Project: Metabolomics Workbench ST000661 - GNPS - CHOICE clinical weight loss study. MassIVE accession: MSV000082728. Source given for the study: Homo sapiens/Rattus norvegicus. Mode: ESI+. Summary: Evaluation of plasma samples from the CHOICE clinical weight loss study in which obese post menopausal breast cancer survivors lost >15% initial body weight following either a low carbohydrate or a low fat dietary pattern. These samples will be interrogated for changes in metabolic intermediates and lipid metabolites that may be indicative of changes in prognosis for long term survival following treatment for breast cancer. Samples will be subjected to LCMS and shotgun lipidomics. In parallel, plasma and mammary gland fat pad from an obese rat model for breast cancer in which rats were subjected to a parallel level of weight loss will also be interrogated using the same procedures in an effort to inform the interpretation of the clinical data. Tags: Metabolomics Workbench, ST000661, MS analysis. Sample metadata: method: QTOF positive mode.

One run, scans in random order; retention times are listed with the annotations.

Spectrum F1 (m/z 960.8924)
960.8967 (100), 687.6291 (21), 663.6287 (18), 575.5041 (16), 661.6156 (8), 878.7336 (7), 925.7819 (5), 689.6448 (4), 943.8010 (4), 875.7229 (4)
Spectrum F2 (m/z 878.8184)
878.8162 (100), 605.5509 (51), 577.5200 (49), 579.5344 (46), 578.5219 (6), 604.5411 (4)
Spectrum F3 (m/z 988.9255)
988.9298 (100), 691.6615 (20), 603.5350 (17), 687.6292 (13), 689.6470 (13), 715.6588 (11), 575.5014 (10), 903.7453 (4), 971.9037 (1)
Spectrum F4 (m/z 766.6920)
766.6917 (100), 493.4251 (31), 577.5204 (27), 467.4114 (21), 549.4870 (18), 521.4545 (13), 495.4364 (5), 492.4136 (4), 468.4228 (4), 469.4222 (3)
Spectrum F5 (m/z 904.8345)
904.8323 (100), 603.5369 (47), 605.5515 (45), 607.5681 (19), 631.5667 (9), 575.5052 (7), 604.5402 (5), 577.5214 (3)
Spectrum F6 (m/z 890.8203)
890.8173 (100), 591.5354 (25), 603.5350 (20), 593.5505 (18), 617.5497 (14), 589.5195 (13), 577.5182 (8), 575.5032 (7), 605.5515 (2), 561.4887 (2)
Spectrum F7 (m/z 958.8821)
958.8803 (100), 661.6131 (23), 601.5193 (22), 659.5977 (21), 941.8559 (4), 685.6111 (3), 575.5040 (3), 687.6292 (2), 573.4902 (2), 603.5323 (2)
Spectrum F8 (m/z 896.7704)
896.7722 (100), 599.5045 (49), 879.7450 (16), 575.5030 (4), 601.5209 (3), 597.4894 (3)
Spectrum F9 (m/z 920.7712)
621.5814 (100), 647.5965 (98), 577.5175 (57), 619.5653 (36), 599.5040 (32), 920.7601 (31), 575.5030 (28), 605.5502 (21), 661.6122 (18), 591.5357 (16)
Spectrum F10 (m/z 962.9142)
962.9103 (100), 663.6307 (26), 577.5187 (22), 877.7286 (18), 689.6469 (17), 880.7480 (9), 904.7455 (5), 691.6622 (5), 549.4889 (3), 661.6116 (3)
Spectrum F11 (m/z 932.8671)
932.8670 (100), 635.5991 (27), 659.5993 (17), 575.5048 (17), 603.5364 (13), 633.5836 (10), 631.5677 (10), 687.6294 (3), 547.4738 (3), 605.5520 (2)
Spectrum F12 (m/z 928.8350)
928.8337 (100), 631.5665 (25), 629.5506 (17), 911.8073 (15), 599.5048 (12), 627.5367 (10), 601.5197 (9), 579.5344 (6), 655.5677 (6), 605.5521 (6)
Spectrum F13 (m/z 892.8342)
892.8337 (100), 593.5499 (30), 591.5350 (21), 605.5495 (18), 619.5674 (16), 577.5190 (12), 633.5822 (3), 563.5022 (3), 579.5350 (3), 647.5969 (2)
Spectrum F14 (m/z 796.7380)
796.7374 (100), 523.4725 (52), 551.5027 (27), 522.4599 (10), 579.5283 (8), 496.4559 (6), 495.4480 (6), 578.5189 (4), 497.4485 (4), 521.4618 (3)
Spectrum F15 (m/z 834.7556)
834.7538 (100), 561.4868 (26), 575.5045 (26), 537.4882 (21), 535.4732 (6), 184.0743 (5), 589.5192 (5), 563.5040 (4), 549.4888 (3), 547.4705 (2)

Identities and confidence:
F1 (960.8924): [M+NH4]+ of TG 58:2, C61H114O6 (rule-based lipid annotation). tR 11.4 min.
Annotated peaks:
- 575.5041 = C37H67O4+
- 661.6156 = C43H81O4+
- 663.6287 = C43H83O4+
- 687.6291 = C45H83O4+
- 689.6448 = C45H85O4+
- 960.8967 = C61H118NO6+ precursor
F2 (878.8184): Lipid: TG 52:1 (C55H104O6, [M+NH4]+). Only the total of carbons and double bonds is known. tR 10.9 min.
Annotated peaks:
- 577.5200 = C37H69O4+
- 579.5344 = C37H71O4+
- 605.5509 = C39H73O4+
- 878.8162 = C55H108NO6+ precursor
F3 (988.9255): triacylglycerol; TG 60:2; C63H118O6; [M+NH4]+. tR 11.6 min.
Annotated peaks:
- 575.5014 = C37H67O4+
- 603.5350 = C39H71O4+
- 687.6292 = C45H83O4+
- 689.6470 = C45H85O4+
- 691.6615 = C45H87O4+
- 715.6588 = C47H87O4+
- 971.9037 = C63H119O6+ (NH3 lost)
- 988.9298 = C63H122NO6+ precursor
F4 (766.6920): Level 3: TG 44:1 | C47H88O6 | [M+NH4]+. tR 11.3 min.
Annotated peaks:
- 467.4114 = C29H55O4+
- 493.4251 = C31H57O4+
- 521.4545 = C33H61O4+
- 549.4870 = C35H65O4+
- 577.5204 = C37H69O4+
- 766.6917 = C47H92NO6+ precursor
F5 (904.8345): Level 3: TG 54:2 | C57H106O6 | [M+NH4]+. tR 10.9 min.
Annotated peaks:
- 575.5052 = C37H67O4+
- 577.5214 = C37H69O4+
- 603.5369 = C39H71O4+
- 605.5515 = C39H73O4+
- 607.5681 = C39H75O4+
- 631.5667 = C41H75O4+
- 904.8323 = C57H110NO6+ precursor
F6 (890.8203): [M+NH4]+ of TG 53:2, C56H104O6 (rule-based lipid annotation). tR 10.8 min.
Annotated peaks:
- 561.4887 = C36H65O4+
- 575.5032 = C37H67O4+
- 577.5182 = C37H69O4+
- 589.5195 = C38H69O4+
- 591.5354 = C38H71O4+
- 593.5505 = C38H73O4+
- 603.5350 = C39H71O4+
- 605.5515 = C39H73O4+
- 617.5497 = C40H73O4+
- 890.8173 = C56H108NO6+ precursor
F7 (958.8821): Level 3: TG 58:3 | C61H112O6 | [M+NH4]+. Sum composition; the individual chains are not resolved. tR 11.1 min.
Annotated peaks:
- 573.4902 = C37H65O4+
- 575.5040 = C37H67O4+
- 601.5193 = C39H69O4+
- 603.5323 = C39H71O4+
- 659.5977 = C43H79O4+
- 661.6131 = C43H81O4+
- 685.6111 = C45H81O4+
- 687.6292 = C45H83O4+
- 941.8559 = C61H113O6+ (NH3 lost)
- 958.8803 = C61H116NO6+ precursor
F8 (896.7704): Level 3: TG 54:6 | C57H98O6 | [M+NH4]+. Sum composition; the individual chains are not resolved. tR 11.2 min.
Annotated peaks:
- 575.5030 = C37H67O4+
- 597.4894 = C39H65O4+
- 599.5045 = C39H67O4+
- 601.5209 = C39H69O4+
- 879.7450 = C57H99O6+ (NH3 lost)
- 896.7722 = C57H102NO6+ precursor
F9 (920.7712): Level 3: TG 56:8 | C59H98O6 | [M+NH4]+. Sum composition; the individual chains are not resolved. tR 11.1 min.
Annotated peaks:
- 575.5030 = C37H67O4+
- 577.5175 = C37H69O4+
- 591.5357 = C38H71O4+
- 599.5040 = C39H67O4+
- 605.5502 = C39H73O4+
- 619.5653 = C40H75O4+
- 621.5814 = C40H77O4+
- 647.5965 = C42H79O4+
- 661.6122 = C43H81O4+
- 920.7601 = C59H102NO6+ precursor
F10 (962.9142): Level 3: TG 58:1 | C61H116O6 | [M+NH4]+. Only the total of carbons and double bonds is known. tR 11.6 min.
Annotated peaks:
- 549.4889 = C35H65O4+
- 577.5187 = C37H69O4+
- 661.6116 = C43H81O4+
- 663.6307 = C43H83O4+
- 689.6469 = C45H85O4+
- 691.6622 = C45H87O4+
- 962.9103 = C61H120NO6+ precursor
F11 (932.8671): Lipid: TG 56:2 (C59H110O6, [M+NH4]+). tR 11.1 min.
Annotated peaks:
- 547.4738 = C35H63O4+
- 575.5048 = C37H67O4+
- 603.5364 = C39H71O4+
- 605.5520 = C39H73O4+
- 631.5677 = C41H75O4+
- 633.5836 = C41H77O4+
- 635.5991 = C41H79O4+
- 659.5993 = C43H79O4+
- 687.6294 = C45H83O4+
- 932.8670 = C59H114NO6+ precursor
F12 (928.8350): Lipid: TG 56:4 (C59H106O6, [M+NH4]+). tR 10.7 min.
Annotated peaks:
- 579.5344 = C37H71O4+
- 599.5048 = C39H67O4+
- 601.5197 = C39H69O4+
- 605.5521 = C39H73O4+
- 627.5367 = C41H71O4+
- 629.5506 = C41H73O4+
- 631.5665 = C41H75O4+
- 655.5677 = C43H75O4+
- 911.8073 = C59H107O6+ (NH3 lost)
- 928.8337 = C59H110NO6+ precursor
F13 (892.8342): Lipid: TG 53:1 (C56H106O6, [M+NH4]+). tR 10.9 min.
Annotated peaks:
- 563.5022 = C36H67O4+
- 577.5190 = C37H69O4+
- 579.5350 = C37H71O4+
- 591.5350 = C38H71O4+
- 593.5499 = C38H73O4+
- 605.5495 = C39H73O4+
- 619.5674 = C40H75O4+
- 633.5822 = C41H77O4+
- 647.5969 = C42H79O4+
- 892.8337 = C56H110NO6+ precursor
F14 (796.7380): [M+NH4]+ of TG 46:0, C49H94O6 (rule-based lipid annotation). tR 11.3 min.
Annotated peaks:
- 523.4725 = C33H63O4+
- 551.5027 = C35H67O4+
- 796.7374 = C49H98NO6+ precursor
F15 (834.7556): [M+NH4]+ of TG 49:2, C52H96O6 (rule-based lipid annotation). Sum composition; the individual chains are not resolved. tR 11.6 min.
Annotated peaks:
- 535.4732 = C34H63O4+
- 537.4882 = C34H65O4+
- 547.4705 = C35H63O4+
- 549.4888 = C35H65O4+
- 561.4868 = C36H65O4+
- 563.5040 = C36H67O4+
- 575.5045 = C37H67O4+
- 589.5192 = C38H69O4+
- 834.7538 = C52H100NO6+ precursor
